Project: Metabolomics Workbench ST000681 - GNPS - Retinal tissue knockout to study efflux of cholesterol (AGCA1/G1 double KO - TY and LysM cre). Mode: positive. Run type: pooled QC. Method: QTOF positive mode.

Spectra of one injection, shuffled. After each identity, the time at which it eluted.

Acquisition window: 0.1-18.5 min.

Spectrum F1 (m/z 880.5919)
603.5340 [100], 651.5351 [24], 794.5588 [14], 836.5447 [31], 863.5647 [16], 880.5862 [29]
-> Fragments are those of a phosphatidylinositol. Mass fits PI 36:2, C45H83O13P, as [M+NH4]+. Only the total of carbons and double bonds is known. Retention 5.9 min.
Annotated peaks: 880.5862 C45H87NO13P+ (precursor); 863.5647 C45H84O13P+ (NH3 lost); 836.5447 C43H81O13P+•; 603.5340 C39H71O4+

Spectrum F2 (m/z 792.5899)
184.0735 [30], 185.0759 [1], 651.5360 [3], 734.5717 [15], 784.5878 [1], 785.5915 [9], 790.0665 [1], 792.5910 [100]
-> Level 3: PC O-38:6 | C46H82NO7P | [M+H]+. Retention 6.4 min.
Annotated peaks: 792.5910 C46H83NO7P+ (precursor); 184.0735 C5H15NO4P+

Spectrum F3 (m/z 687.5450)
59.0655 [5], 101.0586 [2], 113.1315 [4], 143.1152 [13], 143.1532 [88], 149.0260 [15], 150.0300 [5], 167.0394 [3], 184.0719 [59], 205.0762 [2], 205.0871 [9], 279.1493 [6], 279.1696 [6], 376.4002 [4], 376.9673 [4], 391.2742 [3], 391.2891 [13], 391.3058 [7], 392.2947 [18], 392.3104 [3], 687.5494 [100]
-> [M+H]+ of SM 33:2;O2, C38H75N2O6P (rule-based lipid annotation). Sum composition; the individual chains are not resolved. Retention 5.2 min.
Annotated peaks: 687.5494 C38H76N2O6P+ (precursor); 205.0871 C12H13O3+; 184.0719 C5H15NO4P+; 143.1532 C8H19N2+; 113.1315 C8H17+

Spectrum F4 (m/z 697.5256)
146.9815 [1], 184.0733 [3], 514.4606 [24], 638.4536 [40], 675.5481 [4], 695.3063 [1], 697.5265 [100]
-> [M+Na]+ of SM 32:1;O2, C37H75N2O6P. Retention 5.0 min.
Annotated peaks: 697.5265 C37H75N2NaO6P+ (precursor); 638.4536 C34H66NNaO6P+ (C3H9N lost)

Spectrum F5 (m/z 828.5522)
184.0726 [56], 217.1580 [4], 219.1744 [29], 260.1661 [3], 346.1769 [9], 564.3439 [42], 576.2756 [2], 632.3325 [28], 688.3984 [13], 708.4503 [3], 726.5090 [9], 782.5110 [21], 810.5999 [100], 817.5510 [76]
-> PC 40:9, C48H78NO8P, [M+H]+; phosphatidylcholine by its class-specific fragments. Retention 5.3 min.
Annotated peaks: 782.5110 C46H73NO7P+ (C2H6O lost); 688.3984 C38H59NO8P+ (C10H20 lost); 632.3325 C34H51NO8P+ (C14H28 lost); 564.3439 C31H51NO6P+; 346.1769 C16H29NO5P+; 219.1744 C15H23O+; 217.1580 C15H21O+; 184.0726 C5H15NO4P+

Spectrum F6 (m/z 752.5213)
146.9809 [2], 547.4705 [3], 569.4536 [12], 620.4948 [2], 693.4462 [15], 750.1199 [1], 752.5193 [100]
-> Ion C40H76NNaO8P+, likely [M+Na]+ of C40H76NO8P; structure open. Likely class: Glycerophospholipids. Retention 5.5 min.
Annotated peaks: 752.5193 C40H76NNaO8P+ (precursor); 693.4462 C37H67NaO8P+ (C3H9N lost); 146.9809 C2H5NaO4P+

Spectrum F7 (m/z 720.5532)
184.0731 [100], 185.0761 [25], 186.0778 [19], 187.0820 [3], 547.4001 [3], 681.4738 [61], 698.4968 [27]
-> Level 3: PC 31:0 | C39H78NO8P | [M+H]+. Retention 6.1 min.
Annotated peaks: 184.0731 C5H15NO4P+

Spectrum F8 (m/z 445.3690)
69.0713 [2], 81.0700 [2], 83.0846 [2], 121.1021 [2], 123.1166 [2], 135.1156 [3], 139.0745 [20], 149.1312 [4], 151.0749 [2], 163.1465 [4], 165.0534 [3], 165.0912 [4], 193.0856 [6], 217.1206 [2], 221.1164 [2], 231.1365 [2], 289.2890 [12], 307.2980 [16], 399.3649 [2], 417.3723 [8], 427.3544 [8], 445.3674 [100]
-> The ion is C29H49O3+. Retention 5.9 min.
Annotated peaks: 445.3674 C29H49O3+ (precursor); 427.3544 C29H47O2+ (H2O lost); 417.3723 C28H49O2+ (CO lost); 307.2980 C21H39O+ (C8H10O2 lost); 289.2890 C21H37+ (C8H12O3 lost); 231.1365 C15H19O2+; 221.1164 C13H17O3+; 217.1206 C14H17O2+; 193.0856 C11H13O3+; 165.0912 C10H13O2+; 165.0534 C9H9O3+; 151.0749 C9H11O2+; 149.1312 C11H17+; 139.0745 C8H11O2+; 135.1156 C10H15+; 123.1166 C9H15+; 121.1021 C9H13+; 83.0846 C6H11+; 81.0700 C6H9+

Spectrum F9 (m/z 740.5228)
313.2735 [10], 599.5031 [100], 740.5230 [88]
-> The ion is C41H75NO8P+. Retention 6.3 min.
Annotated peaks: 740.5230 C41H75NO8P+ (precursor); 599.5031 C39H67O4+ (C2H8NO4P lost); 313.2735 C19H37O3+

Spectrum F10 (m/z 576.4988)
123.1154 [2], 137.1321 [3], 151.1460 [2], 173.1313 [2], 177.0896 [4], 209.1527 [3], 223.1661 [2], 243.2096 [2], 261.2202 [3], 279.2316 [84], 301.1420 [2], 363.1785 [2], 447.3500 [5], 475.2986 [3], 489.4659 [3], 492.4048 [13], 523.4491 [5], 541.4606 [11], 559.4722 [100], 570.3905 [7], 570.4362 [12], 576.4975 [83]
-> The ion is C36H66NO4+. Retention 4.0 min.
Annotated peaks: 576.4975 C36H66NO4+ (precursor); 559.4722 C36H63O4+ (NH3 lost); 541.4606 C36H61O3+ (H2O + NH3 lost); 523.4491 C36H59O2+ (2 H2O + NH3 lost); 492.4048 C30H54NO4+ (C6H12 lost); 279.2316 C18H31O2+; 177.0896 C11H13O2+

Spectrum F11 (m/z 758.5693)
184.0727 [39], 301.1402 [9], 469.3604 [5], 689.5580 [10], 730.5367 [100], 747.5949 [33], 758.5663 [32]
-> [M+H]+ of PC 34:2, C42H80NO8P. Retention 5.5 min.
Annotated peaks: 758.5663 C42H81NO8P+ (precursor); 730.5367 C40H77NO8P+ (C2H4 lost); 301.1402 C11H26O7P+; 184.0727 C5H15NO4P+

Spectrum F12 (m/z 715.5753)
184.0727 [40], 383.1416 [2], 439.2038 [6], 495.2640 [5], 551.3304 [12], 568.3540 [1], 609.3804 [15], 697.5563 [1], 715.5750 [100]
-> [M+H]+ of SM 35:2;O2, C40H79N2O6P (rule-based lipid annotation). Retention 5.6 min.
Annotated peaks: 715.5750 C40H80N2O6P+ (precursor); 184.0727 C5H15NO4P+

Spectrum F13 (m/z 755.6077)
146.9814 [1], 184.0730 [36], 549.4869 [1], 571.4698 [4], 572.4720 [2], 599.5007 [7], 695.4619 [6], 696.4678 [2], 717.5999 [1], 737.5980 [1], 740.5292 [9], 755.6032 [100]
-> Ion C43H84N2O6P+, likely [M+H]+ of C43H83N2O6P; structure open. Likely class: Sphingolipids. Retention 6.0 min.
Annotated peaks: 755.6032 C43H84N2O6P+ (precursor); 184.0730 C5H15NO4P+

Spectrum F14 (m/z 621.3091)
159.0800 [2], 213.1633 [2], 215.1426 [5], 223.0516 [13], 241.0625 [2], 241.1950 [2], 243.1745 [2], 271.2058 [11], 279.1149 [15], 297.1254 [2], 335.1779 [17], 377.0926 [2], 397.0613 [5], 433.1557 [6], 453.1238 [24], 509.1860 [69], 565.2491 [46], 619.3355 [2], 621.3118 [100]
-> Ion C33H51O7P2+, likely [M+H]+ of C33H50O7P2; structure open. Likely class: Benzene and substituted derivatives. Retention 4.7 min.
Annotated peaks: 621.3118 C33H51O7P2+ (precursor); 565.2491 C29H43O7P2+ (C4H8 lost); 509.1860 C25H35O7P2+ (C8H16 lost); 453.1238 C21H27O7P2+ (C12H24 lost); 433.1557 C19H31O7P2+ (C14H20 lost); 397.0613 C17H19O7P2+; 271.2058 C19H27O+; 223.0516 C11H12O3P+; 215.1426 C15H19O+
Structure candidates for C33H50O7P2 [M+H]+, most likely first: CC(C)(C)c1ccc(OP2OCC3(CO2)COP(=O)(Oc2ccc(C(C)(C)C)cc2C(C)(C)C)OC3)c(C(C)(C)C)c1 0.30; CC(C)(C)c1ccc(OP2(=O)OCC3(CO2)COP(=O)(c2ccc(C(C)(C)C)cc2C(C)(C)C)OC3)c(C(C)(C)C)c1 (in silico) 0.04; not listed 0.66

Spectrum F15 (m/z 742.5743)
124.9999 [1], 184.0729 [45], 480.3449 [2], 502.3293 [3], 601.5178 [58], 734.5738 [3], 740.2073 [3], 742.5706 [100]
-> Lipid: PC O-34:3 (C42H80NO7P, [M+H]+). Retention 6.4 min.
Annotated peaks: 742.5706 C42H81NO7P+ (precursor); 601.5178 C39H69O4+ (C3H12NO3P lost); 502.3293 C26H49NO6P+; 184.0729 C5H15NO4P+

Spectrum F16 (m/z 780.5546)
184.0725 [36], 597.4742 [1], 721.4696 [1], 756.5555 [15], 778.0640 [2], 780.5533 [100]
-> Fragments are those of a phosphatidylcholine. Mass fits PC 36:5, C44H78NO8P, as [M+H]+. Retention 5.6 min.
Annotated peaks: 780.5533 C44H79NO8P+ (precursor); 184.0725 C5H15NO4P+

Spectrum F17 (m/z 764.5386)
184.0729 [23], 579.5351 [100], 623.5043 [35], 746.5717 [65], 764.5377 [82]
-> [M+H]+ of PS 34:0, C40H78NO10P. Retention 6.3 min.
Annotated peaks: 764.5377 C40H79NO10P+ (precursor); 579.5351 C37H71O4+ (C3H8NO6P lost); 184.0729 C5H15NO4P+

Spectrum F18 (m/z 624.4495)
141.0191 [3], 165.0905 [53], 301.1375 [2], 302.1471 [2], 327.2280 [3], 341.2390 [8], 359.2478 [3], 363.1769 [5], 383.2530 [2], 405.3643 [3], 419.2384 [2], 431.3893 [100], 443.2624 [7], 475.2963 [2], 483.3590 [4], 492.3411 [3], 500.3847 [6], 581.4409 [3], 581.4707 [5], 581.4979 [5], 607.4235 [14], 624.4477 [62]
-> Ion C35H62NO8+, likely [M+NH4]+ of C35H58O8; structure open. Likely class: Prenol lipids. Retention 3.1 min.
Annotated peaks: 624.4477 C35H62NO8+ (precursor); 607.4235 C35H59O8+ (NH3 lost); 443.2624 C23H39O8+ (C12H23N lost); 431.3893 C29H51O2+ (C6H11NO6 lost); 165.0905 C10H13O2+
Structure candidates for C35H58O8 [M+NH4]+, most likely first: Cc1c(C)c2c(c(C)c1OC1OC(C(=O)O)C(O)C(O)C1O)CCC(C)(CCCC(C)CCCC(C)CCCC(C)C)O2 (in silico) 0.23; not listed 0.77

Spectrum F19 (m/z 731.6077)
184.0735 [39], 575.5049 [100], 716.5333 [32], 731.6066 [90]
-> The ion is C41H84N2O6P+. Likely class: Sphingolipids. Retention 6.3 min.
Annotated peaks: 731.6066 C41H84N2O6P+ (precursor); 184.0735 C5H15NO4P+

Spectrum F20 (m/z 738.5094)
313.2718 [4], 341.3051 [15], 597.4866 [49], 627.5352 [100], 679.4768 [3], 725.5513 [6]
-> PE 36:5, C41H72NO8P, [M+H]+; phosphatidylethanolamine by its class-specific fragments. Sum composition; the individual chains are not resolved. Retention 5.9 min.
Annotated peaks: 597.4866 C39H65O4+ (C2H8NO4P lost); 341.3051 C21H41O3+; 313.2718 C19H37O3+

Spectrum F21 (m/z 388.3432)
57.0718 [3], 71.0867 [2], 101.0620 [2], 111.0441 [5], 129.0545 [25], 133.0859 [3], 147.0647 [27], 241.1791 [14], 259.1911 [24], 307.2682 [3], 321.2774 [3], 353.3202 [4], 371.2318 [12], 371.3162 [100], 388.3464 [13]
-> The ion is C22H46NO4+. Retention 3.8 min.
Annotated peaks: 371.3162 C22H43O4+ (NH3 lost); 259.1911 C14H27O4+ (C8H19N lost); 147.0647 C6H11O4+; 129.0545 C6H9O3+; 111.0441 C6H7O2+

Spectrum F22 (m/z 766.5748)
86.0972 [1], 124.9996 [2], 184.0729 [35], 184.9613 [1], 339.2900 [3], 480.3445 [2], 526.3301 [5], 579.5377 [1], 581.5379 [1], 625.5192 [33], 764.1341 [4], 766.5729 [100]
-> ether phosphatidylcholine; PC O-36:5; C44H80NO7P; [M+H]+. Retention 6.4 min.
Annotated peaks: 766.5729 C44H81NO7P+ (precursor); 526.3301 C28H49NO6P+; 480.3445 C24H51NO6P+; 339.2900 C21H39O3+; 184.0729 C5H15NO4P+; 124.9996 C2H6O4P+
